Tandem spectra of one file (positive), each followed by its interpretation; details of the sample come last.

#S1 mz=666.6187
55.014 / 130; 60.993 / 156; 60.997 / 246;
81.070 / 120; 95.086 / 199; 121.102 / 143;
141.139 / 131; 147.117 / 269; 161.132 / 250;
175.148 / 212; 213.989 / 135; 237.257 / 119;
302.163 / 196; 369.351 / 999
[M+NH4]+ of CE 18:2, C45H76O2 (rule-based lipid annotation). Double-bond position and branching are not determined. RT 14.6 min.
Fragment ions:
369.351 C27H45+
175.148 C13H19+
161.132 C12H17+
147.117 C11H15+
121.102 C9H13+
95.086 C7H11+
81.070 C6H9+

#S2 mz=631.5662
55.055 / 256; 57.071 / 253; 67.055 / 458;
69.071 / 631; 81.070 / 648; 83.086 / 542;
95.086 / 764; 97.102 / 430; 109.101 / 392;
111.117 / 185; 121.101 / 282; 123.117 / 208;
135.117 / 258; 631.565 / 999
The ion is C41H75O4+. Confidence 0.99. RT 14.6 min.
Fragment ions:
631.565 C41H75O4+ (precursor)
135.117 C10H15+
123.117 C9H15+
121.101 C9H13+
111.117 C8H15+
109.101 C8H13+
97.102 C7H13+
95.086 C7H11+
83.086 C6H11+
81.070 C6H9+
69.071 C5H9+
67.055 C5H7+
57.071 C4H9+
55.055 C4H7+

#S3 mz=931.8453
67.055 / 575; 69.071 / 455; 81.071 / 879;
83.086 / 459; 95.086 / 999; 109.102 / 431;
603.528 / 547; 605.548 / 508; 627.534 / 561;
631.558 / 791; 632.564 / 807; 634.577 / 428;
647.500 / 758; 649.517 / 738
The ion is C58H111N2O6+. This ion alone may not settle the call. Confidence 0.98. RT 14.7 min.
Fragment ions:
649.517 C38H69N2O6+
634.577 C40H76NO4+
632.564 C40H74NO4+
631.558 C40H73NO4+•
627.534 C36H71N2O6+
605.548 C34H73N2O6+
109.102 C8H13+
95.086 C7H11+
83.086 C6H11+
81.071 C6H9+
69.071 C5H9+
67.055 C5H7+

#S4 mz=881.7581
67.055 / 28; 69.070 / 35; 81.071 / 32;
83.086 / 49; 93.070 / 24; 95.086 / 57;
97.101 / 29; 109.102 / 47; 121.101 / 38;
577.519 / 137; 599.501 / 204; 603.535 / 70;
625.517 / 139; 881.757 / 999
C55H102NaO6+; most likely C55H102O6 as [M+Na]+. No structure assigned. Class: Glycerolipids. Confidence 0.93. RT 14.7 min.
Fragment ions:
881.757 C55H102NaO6+ (precursor)
625.517 C39H70NaO4+
599.501 C37H68NaO4+
121.101 C9H13+
109.102 C8H13+
97.101 C7H13+
95.086 C7H11+
93.070 C7H9+
83.086 C6H11+
81.071 C6H9+
69.070 C5H9+
67.055 C5H7+

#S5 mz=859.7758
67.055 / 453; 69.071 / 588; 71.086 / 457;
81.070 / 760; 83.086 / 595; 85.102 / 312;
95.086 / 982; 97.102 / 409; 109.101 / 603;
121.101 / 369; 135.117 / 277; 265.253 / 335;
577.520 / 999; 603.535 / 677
C55H103O6+; most likely C55H102O6 as [M+H]+. No structure assigned. Class: Glycerolipids. Confidence 0.97. RT 14.7 min.
Fragment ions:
603.535 C39H71O4+
577.520 C37H69O4+
265.253 C18H33O+
135.117 C10H15+
121.101 C9H13+
109.101 C8H13+
97.102 C7H13+
95.086 C7H11+
85.102 C6H13+
83.086 C6H11+
81.070 C6H9+
71.086 C5H11+
69.071 C5H9+
67.055 C5H7+

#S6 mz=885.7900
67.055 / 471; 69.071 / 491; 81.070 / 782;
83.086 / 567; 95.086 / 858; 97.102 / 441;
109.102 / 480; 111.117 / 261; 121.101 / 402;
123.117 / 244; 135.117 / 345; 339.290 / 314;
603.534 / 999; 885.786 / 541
C57H104O6, [M+H]+: TG 54:3 or an isomer (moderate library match). RT 14.7 min.
Fragment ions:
885.786 C57H105O6+ (precursor)
603.534 C39H71O4+
135.117 C10H15+
123.117 C9H15+
121.101 C9H13+
111.117 C8H15+
109.102 C8H13+
97.102 C7H13+
95.086 C7H11+
83.086 C6H11+
81.070 C6H9+
69.071 C5H9+
67.055 C5H7+

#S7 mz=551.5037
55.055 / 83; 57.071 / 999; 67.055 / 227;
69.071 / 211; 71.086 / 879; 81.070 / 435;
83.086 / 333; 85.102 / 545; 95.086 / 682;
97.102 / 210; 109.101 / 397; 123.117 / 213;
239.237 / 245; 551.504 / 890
The ion is C35H67O4+. Class: Glycerolipids. Confidence 1.00. RT 14.7 min.
Fragment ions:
551.504 C35H67O4+ (precursor)
123.117 C9H15+
109.101 C8H13+
97.102 C7H13+
95.086 C7H11+
85.102 C6H13+
83.086 C6H11+
81.070 C6H9+
71.086 C5H11+
69.071 C5H9+
67.055 C5H7+
57.071 C4H9+
55.055 C4H7+

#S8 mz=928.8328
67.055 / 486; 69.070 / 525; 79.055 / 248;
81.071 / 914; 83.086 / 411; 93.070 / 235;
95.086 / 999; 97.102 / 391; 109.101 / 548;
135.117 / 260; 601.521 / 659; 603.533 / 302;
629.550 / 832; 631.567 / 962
The ion is C59H110NO6+. Confidence 1.00. RT 14.8 min.
Fragment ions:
631.567 C41H75O4+
629.550 C41H73O4+
601.521 C39H69O4+
135.117 C10H15+
109.101 C8H13+
97.102 C7H13+
95.086 C7H11+
93.070 C7H9+
83.086 C6H11+
81.071 C6H9+
79.055 C6H7+
69.070 C5H9+
67.055 C5H7+

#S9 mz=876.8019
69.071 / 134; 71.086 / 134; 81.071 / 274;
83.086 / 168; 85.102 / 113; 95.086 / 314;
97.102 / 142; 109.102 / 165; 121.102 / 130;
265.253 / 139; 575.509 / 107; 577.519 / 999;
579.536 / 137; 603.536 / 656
[M+NH4]+ of TG 52:2, C55H102O6 (rule-based lipid annotation). RT 14.8 min.
Fragment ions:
603.536 C39H71O4+
579.536 C37H71O4+
577.519 C37H69O4+
265.253 C18H33O+
121.102 C9H13+
109.102 C8H13+
97.102 C7H13+
95.086 C7H11+
85.102 C6H13+
83.086 C6H11+
81.071 C6H9+
71.086 C5H11+
69.071 C5H9+

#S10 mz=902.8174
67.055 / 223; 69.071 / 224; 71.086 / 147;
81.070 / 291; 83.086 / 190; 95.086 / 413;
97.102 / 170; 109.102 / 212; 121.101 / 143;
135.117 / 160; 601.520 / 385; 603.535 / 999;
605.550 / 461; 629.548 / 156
[M+NH4]+ of TG 54:3, C57H104O6 (rule-based lipid annotation). RT 14.8 min.
Fragment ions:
603.535 C39H71O4+
601.520 C39H69O4+
135.117 C10H15+
121.101 C9H13+
109.102 C8H13+
97.102 C7H13+
95.086 C7H11+
83.086 C6H11+
81.070 C6H9+
71.086 C5H11+
69.071 C5H9+
67.055 C5H7+

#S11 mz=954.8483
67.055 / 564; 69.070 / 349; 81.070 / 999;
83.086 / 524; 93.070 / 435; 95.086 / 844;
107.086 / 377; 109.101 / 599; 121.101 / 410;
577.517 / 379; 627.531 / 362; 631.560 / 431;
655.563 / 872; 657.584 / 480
The ion is C61H112NO6+. Class: Glycerolipids. Confidence 1.00. RT 14.8 min.
Fragment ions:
657.584 C43H77O4+
121.101 C9H13+
109.101 C8H13+
107.086 C8H11+
95.086 C7H11+
93.070 C7H9+
83.086 C6H11+
81.070 C6H9+
69.070 C5H9+
67.055 C5H7+

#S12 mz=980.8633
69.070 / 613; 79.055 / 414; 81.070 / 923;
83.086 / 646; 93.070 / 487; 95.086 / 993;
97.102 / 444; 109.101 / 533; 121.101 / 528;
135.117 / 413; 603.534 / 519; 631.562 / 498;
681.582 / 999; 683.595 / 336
Level 3: TG 60:6 | C63H110O6 | [M+NH4]+. RT 14.8 min.
Fragment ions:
681.582 C45H77O4+
603.534 C39H71O4+
135.117 C10H15+
121.101 C9H13+
109.101 C8H13+
97.102 C7H13+
95.086 C7H11+
93.070 C7H9+
83.086 C6H11+
81.070 C6H9+
79.055 C6H7+
69.070 C5H9+

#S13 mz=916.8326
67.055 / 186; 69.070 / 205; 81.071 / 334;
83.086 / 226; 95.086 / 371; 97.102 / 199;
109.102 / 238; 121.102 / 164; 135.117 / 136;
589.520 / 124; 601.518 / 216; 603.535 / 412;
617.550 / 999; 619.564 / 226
[M+NH4]+ of TG 55:3, C58H106O6 (rule-based lipid annotation). RT 14.8 min.
Fragment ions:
617.550 C40H73O4+
603.535 C39H71O4+
589.520 C38H69O4+
135.117 C10H15+
121.102 C9H13+
109.102 C8H13+
97.102 C7H13+
95.086 C7H11+
83.086 C6H11+
81.071 C6H9+
69.070 C5H9+
67.055 C5H7+

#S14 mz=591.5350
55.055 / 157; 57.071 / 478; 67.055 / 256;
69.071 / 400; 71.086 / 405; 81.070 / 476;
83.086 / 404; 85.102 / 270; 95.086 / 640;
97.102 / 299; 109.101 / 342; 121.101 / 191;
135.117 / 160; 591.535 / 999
The ion is C38H71O4+. Class: Glycerolipids. Confidence 1.00. RT 14.8 min.
Fragment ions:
591.535 C38H71O4+ (precursor)
135.117 C10H15+
121.101 C9H13+
109.101 C8H13+
97.102 C7H13+
95.086 C7H11+
85.102 C6H13+
83.086 C6H11+
81.070 C6H9+
71.086 C5H11+
69.071 C5H9+
67.055 C5H7+
57.071 C4H9+
55.055 C4H7+

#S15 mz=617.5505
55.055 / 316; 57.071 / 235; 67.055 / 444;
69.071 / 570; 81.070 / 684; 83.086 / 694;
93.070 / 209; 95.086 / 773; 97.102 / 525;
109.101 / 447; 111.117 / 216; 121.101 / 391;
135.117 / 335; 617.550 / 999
The ion is C40H73O4+. Confidence 0.99. RT 14.8 min.
Fragment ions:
617.550 C40H73O4+ (precursor)
135.117 C10H15+
121.101 C9H13+
111.117 C8H15+
109.101 C8H13+
97.102 C7H13+
95.086 C7H11+
93.070 C7H9+
83.086 C6H11+
81.070 C6H9+
69.071 C5H9+
67.055 C5H7+
57.071 C4H9+
55.055 C4H7+

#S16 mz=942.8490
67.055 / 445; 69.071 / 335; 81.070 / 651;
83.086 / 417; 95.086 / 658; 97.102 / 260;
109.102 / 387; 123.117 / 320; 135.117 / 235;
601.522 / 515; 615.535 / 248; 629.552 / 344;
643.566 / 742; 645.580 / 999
Lipid: TG 57:4 (C60H108O6, [M+NH4]+). RT 14.8 min.
Fragment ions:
643.566 C42H75O4+
629.552 C41H73O4+
615.535 C40H71O4+
601.522 C39H69O4+
135.117 C10H15+
123.117 C9H15+
109.102 C8H13+
97.102 C7H13+
95.086 C7H11+
83.086 C6H11+
81.070 C6H9+
69.071 C5H9+
67.055 C5H7+

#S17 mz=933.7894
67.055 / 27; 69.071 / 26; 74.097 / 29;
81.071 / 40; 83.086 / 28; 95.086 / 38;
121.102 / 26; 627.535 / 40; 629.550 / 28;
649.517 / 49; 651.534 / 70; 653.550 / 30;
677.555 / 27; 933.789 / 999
Tentative composition C59H106NaO6+. RT 14.9 min.
Fragment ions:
933.789 C59H106NaO6+ (precursor)
649.517 C41H70NaO4+
121.102 C9H13+
95.086 C7H11+
83.086 C6H11+
81.071 C6H9+
69.071 C5H9+
67.055 C5H7+

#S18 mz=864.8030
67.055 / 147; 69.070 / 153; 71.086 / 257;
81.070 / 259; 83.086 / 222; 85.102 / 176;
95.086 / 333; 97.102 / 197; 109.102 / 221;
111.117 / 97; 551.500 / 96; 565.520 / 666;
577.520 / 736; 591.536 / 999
triacylglycerol; TG 51:1; C54H102O6; [M+NH4]+. RT 14.9 min.
Fragment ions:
591.536 C38H71O4+
577.520 C37H69O4+
565.520 C36H69O4+
111.117 C8H15+
109.102 C8H13+
97.102 C7H13+
95.086 C7H11+
85.102 C6H13+
83.086 C6H11+
81.070 C6H9+
71.086 C5H11+
69.070 C5H9+
67.055 C5H7+

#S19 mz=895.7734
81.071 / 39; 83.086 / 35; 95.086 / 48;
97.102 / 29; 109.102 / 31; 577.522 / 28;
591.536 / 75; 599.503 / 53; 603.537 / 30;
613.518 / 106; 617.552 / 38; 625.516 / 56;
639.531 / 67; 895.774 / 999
C56H104NaO6+; most likely C56H104O6 as [M+Na]+. No structure assigned. Confidence 0.93. RT 14.9 min.
Fragment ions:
895.774 C56H104NaO6+ (precursor)
625.516 C39H70NaO4+
613.518 C38H70NaO4+
577.522 C37H69O4+
109.102 C8H13+
97.102 C7H13+
95.086 C7H11+
83.086 C6H11+
81.071 C6H9+

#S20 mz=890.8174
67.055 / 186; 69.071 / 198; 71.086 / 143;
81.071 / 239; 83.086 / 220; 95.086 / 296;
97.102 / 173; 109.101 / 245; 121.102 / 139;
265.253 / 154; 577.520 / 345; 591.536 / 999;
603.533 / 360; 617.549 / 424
Lipid: TG 53:2 (C56H104O6, [M+NH4]+). RT 14.9 min.
Fragment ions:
591.536 C38H71O4+
577.520 C37H69O4+
265.253 C18H33O+
121.102 C9H13+
109.101 C8H13+
97.102 C7H13+
95.086 C7H11+
83.086 C6H11+
81.071 C6H9+
71.086 C5H11+
69.071 C5H9+
67.055 C5H7+

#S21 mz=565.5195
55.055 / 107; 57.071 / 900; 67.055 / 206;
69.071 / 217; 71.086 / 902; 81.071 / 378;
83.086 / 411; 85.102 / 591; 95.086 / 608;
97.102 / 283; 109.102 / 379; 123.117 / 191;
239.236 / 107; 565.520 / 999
The ion is C36H69O4+. Class: Glycerolipids. Confidence 0.93. May be an in-source fragment of S18. RT 14.9 min.
Fragment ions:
565.520 C36H69O4+ (precursor)
123.117 C9H15+
109.102 C8H13+
97.102 C7H13+
95.086 C7H11+
85.102 C6H13+
83.086 C6H11+
81.071 C6H9+
71.086 C5H11+
69.071 C5H9+
67.055 C5H7+
57.071 C4H9+
55.055 C4H7+

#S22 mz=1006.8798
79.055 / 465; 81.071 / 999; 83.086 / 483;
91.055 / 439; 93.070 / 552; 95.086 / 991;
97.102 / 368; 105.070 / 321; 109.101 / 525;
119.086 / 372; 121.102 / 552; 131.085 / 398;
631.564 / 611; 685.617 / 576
The ion is C65H116NO6+. Class: Glycerolipids. Confidence 0.98. RT 14.9 min.
Fragment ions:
685.617 C45H81O4+
131.085 C10H11+
121.102 C9H13+
119.086 C9H11+
109.101 C8H13+
105.070 C8H9+
97.102 C7H13+
95.086 C7H11+
93.070 C7H9+
91.055 C7H7+
83.086 C6H11+
81.071 C6H9+
79.055 C6H7+

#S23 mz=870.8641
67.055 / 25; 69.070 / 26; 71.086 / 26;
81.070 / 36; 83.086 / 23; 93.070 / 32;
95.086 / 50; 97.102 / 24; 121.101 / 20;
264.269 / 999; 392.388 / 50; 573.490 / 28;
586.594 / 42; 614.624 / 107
C58H112NO3+; most likely C58H111NO3 as [M+H]+. No structure assigned. Confidence 0.96. RT 14.9 min.
Fragment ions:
614.624 C42H80NO+
586.594 C40H76NO+
264.269 C18H34N+
95.086 C7H11+

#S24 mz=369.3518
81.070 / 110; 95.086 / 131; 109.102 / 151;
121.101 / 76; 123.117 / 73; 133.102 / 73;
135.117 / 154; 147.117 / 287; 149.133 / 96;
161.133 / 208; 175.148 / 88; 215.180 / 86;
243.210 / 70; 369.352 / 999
The ion is C27H45+. Class: Steroids and steroid derivatives. May be an in-source fragment. Confidence 1.00. RT 15.0 min.
Fragment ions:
369.352 C27H45+ (precursor)
215.180 C16H23+
175.148 C13H19+
161.133 C12H17+
149.133 C11H17+
147.117 C11H15+
135.117 C10H15+
133.102 C10H13+
123.117 C9H15+
121.101 C9H13+
109.102 C8H13+
95.086 C7H11+
81.070 C6H9+

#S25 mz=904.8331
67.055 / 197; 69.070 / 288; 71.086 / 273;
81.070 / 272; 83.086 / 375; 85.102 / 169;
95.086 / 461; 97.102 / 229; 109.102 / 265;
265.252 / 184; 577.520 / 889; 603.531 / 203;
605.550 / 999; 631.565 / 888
Lipid: TG 54:2 (C57H106O6, [M+NH4]+). RT 15.0 min.
Fragment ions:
605.550 C39H73O4+
577.520 C37H69O4+
265.252 C18H33O+
109.102 C8H13+
97.102 C7H13+
95.086 C7H11+
85.102 C6H13+
83.086 C6H11+
81.070 C6H9+
71.086 C5H11+
69.070 C5H9+
67.055 C5H7+

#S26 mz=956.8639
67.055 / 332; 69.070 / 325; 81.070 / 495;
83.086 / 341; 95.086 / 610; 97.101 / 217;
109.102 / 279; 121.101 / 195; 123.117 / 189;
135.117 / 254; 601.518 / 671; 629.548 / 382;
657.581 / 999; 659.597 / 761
triacylglycerol; TG 58:4; C61H110O6; [M+NH4]+. Only the total of carbons and double bonds is known. RT 15.0 min.
Fragment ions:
659.597 C43H79O4+
657.581 C43H77O4+
135.117 C10H15+
123.117 C9H15+
121.101 C9H13+
109.102 C8H13+
97.101 C7H13+
95.086 C7H11+
83.086 C6H11+
81.070 C6H9+
69.070 C5H9+
67.055 C5H7+

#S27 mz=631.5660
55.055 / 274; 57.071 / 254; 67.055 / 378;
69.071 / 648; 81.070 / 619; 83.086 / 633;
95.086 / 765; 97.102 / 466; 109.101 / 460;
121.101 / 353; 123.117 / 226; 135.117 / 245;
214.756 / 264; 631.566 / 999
The ion is C41H75O4+. Confidence 0.97. RT 15.0 min.
Fragment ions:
631.566 C41H75O4+ (precursor)
135.117 C10H15+
123.117 C9H15+
121.101 C9H13+
109.101 C8H13+
97.102 C7H13+
95.086 C7H11+
83.086 C6H11+
81.070 C6H9+
69.071 C5H9+
67.055 C5H7+
57.071 C4H9+
55.055 C4H7+

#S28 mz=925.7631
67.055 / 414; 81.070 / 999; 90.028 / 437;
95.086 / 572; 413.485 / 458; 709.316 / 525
Tentative composition C57H106KO6+. RT 15.0 min.
Fragment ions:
95.086 C7H11+
81.070 C6H9+
67.055 C5H7+

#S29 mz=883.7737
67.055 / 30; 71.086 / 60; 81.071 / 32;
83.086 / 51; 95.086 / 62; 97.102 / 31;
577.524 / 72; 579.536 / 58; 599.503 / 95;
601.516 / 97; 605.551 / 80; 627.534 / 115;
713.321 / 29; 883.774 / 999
C55H104NaO6+; most likely C55H104O6 as [M+Na]+. No structure assigned. Class: Glycerolipids. Confidence 0.96. RT 15.1 min.
Fragment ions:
883.774 C55H104NaO6+ (precursor)
627.534 C39H72NaO4+
601.516 C37H70NaO4+
599.503 C37H68NaO4+
97.102 C7H13+
95.086 C7H11+
83.086 C6H11+
81.071 C6H9+
71.086 C5H11+
67.055 C5H7+

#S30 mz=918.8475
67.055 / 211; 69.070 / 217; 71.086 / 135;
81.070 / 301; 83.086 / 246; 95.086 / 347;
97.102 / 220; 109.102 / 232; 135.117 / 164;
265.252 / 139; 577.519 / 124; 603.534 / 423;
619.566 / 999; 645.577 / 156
triacylglycerol; TG 55:2; C58H108O6; [M+NH4]+. RT 15.1 min.
Fragment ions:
619.566 C40H75O4+
577.519 C37H69O4+
135.117 C10H15+
109.102 C8H13+
97.102 C7H13+
95.086 C7H11+
83.086 C6H11+
81.070 C6H9+
71.086 C5H11+
69.070 C5H9+
67.055 C5H7+

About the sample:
Source: Mus musculus
MS platform: Thermo Q Exactive HF-X Orbitrap
Preparation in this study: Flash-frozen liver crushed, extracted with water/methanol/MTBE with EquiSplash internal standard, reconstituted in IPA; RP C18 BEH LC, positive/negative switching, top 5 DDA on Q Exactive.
Genotype: p53 K316P mutant
Method: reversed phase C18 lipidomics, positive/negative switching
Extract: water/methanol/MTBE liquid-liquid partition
Material: liver
Strain: C57BL/6J
Study: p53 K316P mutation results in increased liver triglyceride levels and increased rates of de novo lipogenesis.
